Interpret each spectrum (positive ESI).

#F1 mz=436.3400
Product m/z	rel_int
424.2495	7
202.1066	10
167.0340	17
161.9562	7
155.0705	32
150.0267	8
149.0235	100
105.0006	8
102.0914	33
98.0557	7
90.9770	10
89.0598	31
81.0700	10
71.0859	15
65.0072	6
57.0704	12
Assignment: Composition C26H46NO4+; not identified further. Likely class: Benzene and substituted derivatives. Estimated probability 0.98. tR 125 s.
Peak assignments: 202.1066 = C9H16NO4+ | 167.0340 = C8H7O4+ | 155.0705 = C8H11O3+ | 149.0235 = C8H5O3+ | 81.0700 = C6H9+ | 71.0859 = C5H11+ | 57.0704 = C4H9+

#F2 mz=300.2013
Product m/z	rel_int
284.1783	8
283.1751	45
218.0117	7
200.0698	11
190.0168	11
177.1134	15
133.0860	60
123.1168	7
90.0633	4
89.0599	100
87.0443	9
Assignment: Best structure, with high confidence: Hexaethylene glycol, OCCOCCOCCOCCOCCOCCO (C12H26O7, [M+NH4]+). Likely class: Organooxygen compounds. Estimated probability 0.91. tR 131 s.
Peak assignments: 283.1751 = C12H27O7+ loss of NH3 | 133.0860 = C6H13O3+ | 123.1168 = C9H15+ | 89.0599 = C4H9O2+ | 87.0443 = C4H7O2+
Structure candidates for C12H26O7 [M+NH4]+, most likely first: Hexaethylene glycol, OCCOCCOCCOCCOCCOCCO (0.91) | other (0.09)

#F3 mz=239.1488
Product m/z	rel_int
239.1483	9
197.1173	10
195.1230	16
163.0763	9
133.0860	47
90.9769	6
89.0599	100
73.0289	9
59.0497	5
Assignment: Composition C10H23O6+; not identified further. Likely class: Organooxygen compounds. Possibly formed in the source. Estimated probability 1.00. tR 131 s.
Peak assignments: 239.1483 = precursor | 195.1230 = C8H19O5+ loss of C2H4O | 133.0860 = C6H13O3+ | 89.0599 = C4H9O2+ | 73.0289 = C3H5O2+ | 59.0497 = C3H7O+

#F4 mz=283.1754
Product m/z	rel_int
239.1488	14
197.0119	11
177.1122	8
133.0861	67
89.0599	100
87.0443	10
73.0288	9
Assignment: Neutral formula C12H26O7 ([M+H]+); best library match Hexaethylene glycol, SMILES OCCOCCOCCOCCOCCOCCO. Class: Organic oxygen compounds > Organooxygen compounds. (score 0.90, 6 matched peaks) May be an in-source fragment of F2. tR 133 s.
Peak assignments: 239.1488 = C10H23O6+ loss of C2H4O | 177.1122 = C8H17O4+ | 133.0861 = C6H13O3+ | 89.0599 = C4H9O2+ | 87.0443 = C4H7O2+

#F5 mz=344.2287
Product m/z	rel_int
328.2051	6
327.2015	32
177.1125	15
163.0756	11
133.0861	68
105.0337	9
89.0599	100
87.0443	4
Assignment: Best structure, with high confidence: heptaethylene glycol, OCCOCCOCCOCCOCCOCCOCCO (C14H30O8, [M+NH4]+). Likely class: Organooxygen compounds. Estimated probability 0.96. tR 137 s.
Peak assignments: 327.2015 = C14H31O8+ loss of NH3 | 177.1125 = C8H17O4+ | 163.0756 = C10H11O2+ | 133.0861 = C6H13O3+ | 105.0337 = C7H5O+ | 89.0599 = C4H9O2+ | 87.0443 = C4H7O2+
Structure candidates for C14H30O8 [M+NH4]+, most likely first: heptaethylene glycol, OCCOCCOCCOCCOCCOCCOCCO (0.96) | other (0.04)

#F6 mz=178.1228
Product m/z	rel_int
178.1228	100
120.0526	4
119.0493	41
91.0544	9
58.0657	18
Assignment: Composition C11H16NO+; not identified further. Likely class: Benzene and substituted derivatives. Estimated probability 1.00. tR 140 s.
Peak assignments: 178.1228 = precursor | 119.0493 = C8H7O+ loss of C3H9N | 91.0544 = C7H7+ loss of C4H9NO | 58.0657 = C3H8N+
Structure candidates for C11H16NO [M]+, most likely first: (3-formylphenyl)methyl-trimethylazanium, C[N+](C)(C)Cc1cccc(C=O)c1 (0.34) | (2-formylphenyl)methyl-trimethylazanium, C[N+](C)(C)Cc1ccccc1C=O (0.27) | trimethyl(phenacyl)azanium, C[N+](C)(C)CC(=O)c1ccccc1 (0.16) | (4-formylphenyl)methyl-trimethylazanium, C[N+](C)(C)Cc1ccc(C=O)cc1 (0.04) | other (0.19)

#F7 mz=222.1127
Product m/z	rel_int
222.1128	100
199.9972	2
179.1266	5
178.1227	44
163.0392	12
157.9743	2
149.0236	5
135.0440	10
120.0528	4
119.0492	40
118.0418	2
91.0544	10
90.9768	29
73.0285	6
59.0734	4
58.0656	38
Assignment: Composition C12H16NO3+; not identified further. Estimated probability 1.00. tR 141 s.
Peak assignments: 222.1128 = precursor | 178.1227 = C11H16NO+ loss of CO2 | 163.0392 = C9H7O3+ loss of C3H9N | 149.0236 = C8H5O3+ loss of C4H11N | 135.0440 = C8H7O2+ loss of C4H9NO | 119.0492 = C8H7O+ | 91.0544 = C7H7+ | 73.0285 = C3H5O2+ | 58.0656 = C3H8N+
Structure candidates for C12H16NO3 [M]+, most likely first: C[N+](C)(C)CC(=O)c1ccc(C(=O)O)cc1 (in silico) (0.09) | C[N+](C)(C)C(C(=O)O)C(=O)c1ccccc1 (in silico) (0.07) | other (0.84)

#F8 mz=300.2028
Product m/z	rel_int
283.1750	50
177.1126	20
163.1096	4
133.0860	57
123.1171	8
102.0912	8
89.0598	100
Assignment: Best structure, with high confidence: Hexaethylene glycol, OCCOCCOCCOCCOCCOCCO (C12H26O7, [M+NH4]+). Likely class: Organooxygen compounds. Estimated probability 0.92. tR 142 s.
Peak assignments: 283.1750 = C12H27O7+ loss of NH3 | 133.0860 = C6H13O3+ | 123.1171 = C9H15+ | 89.0598 = C4H9O2+
Structure candidates for C12H26O7 [M+NH4]+, most likely first: Hexaethylene glycol, OCCOCCOCCOCCOCCOCCO (0.92) | other (0.08)

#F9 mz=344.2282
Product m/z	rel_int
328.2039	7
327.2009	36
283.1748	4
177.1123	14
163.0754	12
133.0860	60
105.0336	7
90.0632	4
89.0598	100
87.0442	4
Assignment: Best structure, with high confidence: heptaethylene glycol, OCCOCCOCCOCCOCCOCCOCCO (C14H30O8, [M+NH4]+). Likely class: Organooxygen compounds. Estimated probability 0.96. tR 147 s.
Peak assignments: 327.2009 = C14H31O8+ loss of NH3 | 283.1748 = C12H27O7+ loss of C2H7NO | 177.1123 = C8H17O4+ | 163.0754 = C10H11O2+ | 133.0860 = C6H13O3+ | 105.0336 = C7H5O+ | 89.0598 = C4H9O2+ | 87.0442 = C4H7O2+
Structure candidates for C14H30O8 [M+NH4]+, most likely first: heptaethylene glycol, OCCOCCOCCOCCOCCOCCOCCO (0.96) | other (0.04)

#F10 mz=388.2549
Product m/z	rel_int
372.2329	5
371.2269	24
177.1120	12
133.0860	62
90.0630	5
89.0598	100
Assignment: Best structure, with high confidence: Octaethylene glycol, OCCOCCOCCOCCOCCOCCOCCOCCO (C16H34O9, [M+NH4]+). Likely class: Organooxygen compounds. Estimated probability 0.90. tR 147 s.
Peak assignments: 371.2269 = C16H35O9+ loss of NH3 | 177.1120 = C8H17O4+ | 133.0860 = C6H13O3+ | 89.0598 = C4H9O2+
Structure candidates for C16H34O9 [M+NH4]+, most likely first: Octaethylene glycol, OCCOCCOCCOCCOCCOCCOCCOCCO (0.90) | other (0.10)

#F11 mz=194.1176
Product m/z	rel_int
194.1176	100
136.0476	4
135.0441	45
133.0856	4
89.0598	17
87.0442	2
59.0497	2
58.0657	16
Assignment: Composition C11H16NO2+; not identified further. Estimated probability 1.00. tR 150 s.
Peak assignments: 194.1176 = precursor | 135.0441 = C8H7O2+ loss of C3H9N | 87.0442 = C4H7O2+ | 59.0497 = C3H7O+ | 58.0657 = C3H8N+
Structure candidates for C11H16NO2 [M]+, most likely first: (4-carboxyphenyl)methyl-trimethylazanium, C[N+](C)(C)Cc1ccc(C(=O)O)cc1 (0.15) | other (0.85)

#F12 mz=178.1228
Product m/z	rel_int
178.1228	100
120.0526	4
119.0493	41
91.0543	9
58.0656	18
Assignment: Composition C11H16NO+; not identified further. Likely class: Benzene and substituted derivatives. Estimated probability 1.00. tR 151 s.
Peak assignments: 178.1228 = precursor | 119.0493 = C8H7O+ loss of C3H9N | 91.0543 = C7H7+ loss of C4H9NO | 58.0656 = C3H8N+
Structure candidates for C11H16NO [M]+, most likely first: (3-formylphenyl)methyl-trimethylazanium, C[N+](C)(C)Cc1cccc(C=O)c1 (0.18) | (2-formylphenyl)methyl-trimethylazanium, C[N+](C)(C)Cc1ccccc1C=O (0.18) | trimethyl(phenacyl)azanium, C[N+](C)(C)CC(=O)c1ccccc1 (0.16) | (4-formylphenyl)methyl-trimethylazanium, C[N+](C)(C)Cc1ccc(C=O)cc1 (0.04) | other (0.44)

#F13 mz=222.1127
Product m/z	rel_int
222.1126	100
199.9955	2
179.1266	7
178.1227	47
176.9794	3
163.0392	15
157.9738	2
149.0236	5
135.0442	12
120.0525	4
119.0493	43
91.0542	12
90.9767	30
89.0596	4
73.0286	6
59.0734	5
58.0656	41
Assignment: Composition C12H16NO3+; not identified further. Estimated probability 1.00. tR 152 s.
Peak assignments: 222.1126 = precursor | 178.1227 = C11H16NO+ loss of CO2 | 163.0392 = C9H7O3+ loss of C3H9N | 149.0236 = C8H5O3+ loss of C4H11N | 135.0442 = C8H7O2+ loss of C4H9NO | 119.0493 = C8H7O+ | 91.0542 = C7H7+ | 73.0286 = C3H5O2+ | 58.0656 = C3H8N+
Structure candidates for C12H16NO3 [M]+, most likely first: C[N+](C)(C)CC(=O)c1ccc(C(=O)O)cc1 (in silico) (0.09) | C[N+](C)(C)C(C(=O)O)C(=O)c1ccccc1 (in silico) (0.07) | other (0.84)

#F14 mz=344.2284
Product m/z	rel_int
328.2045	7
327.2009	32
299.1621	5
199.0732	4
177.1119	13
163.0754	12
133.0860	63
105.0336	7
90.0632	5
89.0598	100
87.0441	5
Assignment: Best structure, with high confidence: heptaethylene glycol, OCCOCCOCCOCCOCCOCCOCCO (C14H30O8, [M+NH4]+). Likely class: Organooxygen compounds. Estimated probability 0.95. tR 158 s.
Peak assignments: 327.2009 = C14H31O8+ loss of NH3 | 177.1119 = C8H17O4+ | 163.0754 = C10H11O2+ | 133.0860 = C6H13O3+ | 105.0336 = C7H5O+ | 89.0598 = C4H9O2+ | 87.0441 = C4H7O2+
Structure candidates for C14H30O8 [M+NH4]+, most likely first: heptaethylene glycol, OCCOCCOCCOCCOCCOCCOCCO (0.95) | other (0.05)

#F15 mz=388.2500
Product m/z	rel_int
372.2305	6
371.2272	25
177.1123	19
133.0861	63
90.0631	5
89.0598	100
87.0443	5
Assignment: Best structure, with high confidence: Octaethylene glycol, OCCOCCOCCOCCOCCOCCOCCOCCO (C16H34O9, [M+NH4]+). Likely class: Organooxygen compounds. Estimated probability 0.90. tR 158 s.
Peak assignments: 371.2272 = C16H35O9+ loss of NH3 | 177.1123 = C8H17O4+ | 133.0861 = C6H13O3+ | 89.0598 = C4H9O2+ | 87.0443 = C4H7O2+
Structure candidates for C16H34O9 [M+NH4]+, most likely first: Octaethylene glycol, OCCOCCOCCOCCOCCOCCOCCOCCO (0.90) | other (0.10)

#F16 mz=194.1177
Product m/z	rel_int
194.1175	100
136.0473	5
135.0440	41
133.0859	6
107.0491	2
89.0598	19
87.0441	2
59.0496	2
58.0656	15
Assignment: Composition C11H16NO2+; not identified further. Estimated probability 1.00. tR 160 s.
Peak assignments: 194.1175 = precursor | 135.0440 = C8H7O2+ loss of C3H9N | 107.0491 = C7H7O+ loss of C4H9NO | 87.0441 = C4H7O2+ | 59.0496 = C3H7O+ | 58.0656 = C3H8N+
Structure candidates for C11H16NO2 [M]+, most likely first: (4-carboxyphenyl)methyl-trimethylazanium, C[N+](C)(C)Cc1ccc(C(=O)O)cc1 (0.15) | other (0.85)

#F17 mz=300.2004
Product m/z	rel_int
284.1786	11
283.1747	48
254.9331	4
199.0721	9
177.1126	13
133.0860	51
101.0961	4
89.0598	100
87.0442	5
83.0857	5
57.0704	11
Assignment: Best structure, with high confidence: Hexaethylene glycol, OCCOCCOCCOCCOCCOCCO (C12H26O7, [M+NH4]+). Likely class: Organooxygen compounds. Estimated probability 0.92. tR 161 s.
Peak assignments: 283.1747 = C12H27O7+ loss of NH3 | 133.0860 = C6H13O3+ | 101.0961 = C6H13O+ | 89.0598 = C4H9O2+ | 87.0442 = C4H7O2+ | 83.0857 = C6H11+ | 57.0704 = C4H9+
Structure candidates for C12H26O7 [M+NH4]+, most likely first: Hexaethylene glycol, OCCOCCOCCOCCOCCOCCO (0.92) | other (0.08)

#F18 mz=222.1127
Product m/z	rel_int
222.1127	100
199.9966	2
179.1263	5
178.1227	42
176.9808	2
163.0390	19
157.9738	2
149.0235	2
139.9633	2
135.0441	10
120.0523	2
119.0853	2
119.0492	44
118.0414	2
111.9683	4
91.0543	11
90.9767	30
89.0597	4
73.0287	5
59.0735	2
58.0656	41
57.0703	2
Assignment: Composition C12H16NO3+; not identified further. Estimated probability 1.00. tR 163 s.
Peak assignments: 222.1127 = precursor | 178.1227 = C11H16NO+ loss of CO2 | 163.0390 = C9H7O3+ loss of C3H9N | 149.0235 = C8H5O3+ loss of C4H11N | 135.0441 = C8H7O2+ loss of C4H9NO | 119.0853 = C9H11+ | 119.0492 = C8H7O+ | 91.0543 = C7H7+ | 73.0287 = C3H5O2+ | 58.0656 = C3H8N+ | 57.0703 = C4H9+
Structure candidates for C12H16NO3 [M]+, most likely first: C[N+](C)(C)CC(=O)c1ccc(C(=O)O)cc1 (in silico) (0.09) | C[N+](C)(C)C(C(=O)O)C(=O)c1ccccc1 (in silico) (0.07) | other (0.84)

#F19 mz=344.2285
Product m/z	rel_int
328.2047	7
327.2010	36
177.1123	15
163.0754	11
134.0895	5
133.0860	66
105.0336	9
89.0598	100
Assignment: Best structure, with high confidence: heptaethylene glycol, OCCOCCOCCOCCOCCOCCOCCO (C14H30O8, [M+NH4]+). Likely class: Organooxygen compounds. Estimated probability 0.96. tR 168 s.
Peak assignments: 327.2010 = C14H31O8+ loss of NH3 | 177.1123 = C8H17O4+ | 163.0754 = C10H11O2+ | 133.0860 = C6H13O3+ | 105.0336 = C7H5O+ | 89.0598 = C4H9O2+
Structure candidates for C14H30O8 [M+NH4]+, most likely first: heptaethylene glycol, OCCOCCOCCOCCOCCOCCOCCO (0.96) | other (0.04)

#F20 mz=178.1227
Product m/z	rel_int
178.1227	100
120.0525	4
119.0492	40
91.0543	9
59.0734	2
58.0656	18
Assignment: Composition C11H16NO+; not identified further. Likely class: Benzene and substituted derivatives. Estimated probability 1.00. tR 171 s.
Peak assignments: 178.1227 = precursor | 119.0492 = C8H7O+ loss of C3H9N | 91.0543 = C7H7+ loss of C4H9NO | 58.0656 = C3H8N+
Structure candidates for C11H16NO [M]+, most likely first: (3-formylphenyl)methyl-trimethylazanium, C[N+](C)(C)Cc1cccc(C=O)c1 (0.34) | (2-formylphenyl)methyl-trimethylazanium, C[N+](C)(C)Cc1ccccc1C=O (0.27) | trimethyl(phenacyl)azanium, C[N+](C)(C)CC(=O)c1ccccc1 (0.16) | (4-formylphenyl)methyl-trimethylazanium, C[N+](C)(C)Cc1ccc(C=O)cc1 (0.04) | other (0.19)

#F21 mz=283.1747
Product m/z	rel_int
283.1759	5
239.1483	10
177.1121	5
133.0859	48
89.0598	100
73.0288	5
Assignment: [M+H]+ of Hexaethylene glycol (C12H26O7); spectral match. C(COCCOCCO)OCCOCCOCCO Regioisomers cannot be ruled out by MS2. Compound class: Organic oxygen compounds / Organooxygen compounds. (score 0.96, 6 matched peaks). tR 172 s.
Peak assignments: 283.1759 = precursor | 239.1483 = C10H23O6+ loss of C2H4O | 177.1121 = C8H17O4+ | 133.0859 = C6H13O3+ | 89.0598 = C4H9O2+

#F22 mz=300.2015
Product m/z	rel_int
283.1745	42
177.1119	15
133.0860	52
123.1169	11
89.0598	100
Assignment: Best structure, with high confidence: Hexaethylene glycol, OCCOCCOCCOCCOCCOCCO (C12H26O7, [M+NH4]+). Likely class: Organooxygen compounds. Estimated probability 0.92. tR 172 s.
Peak assignments: 283.1745 = C12H27O7+ loss of NH3 | 133.0860 = C6H13O3+ | 123.1169 = C9H15+ | 89.0598 = C4H9O2+
Structure candidates for C12H26O7 [M+NH4]+, most likely first: Hexaethylene glycol, OCCOCCOCCOCCOCCOCCO (0.92) | other (0.08)

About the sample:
MS platform: Q Exactive
Run type: blank
Method: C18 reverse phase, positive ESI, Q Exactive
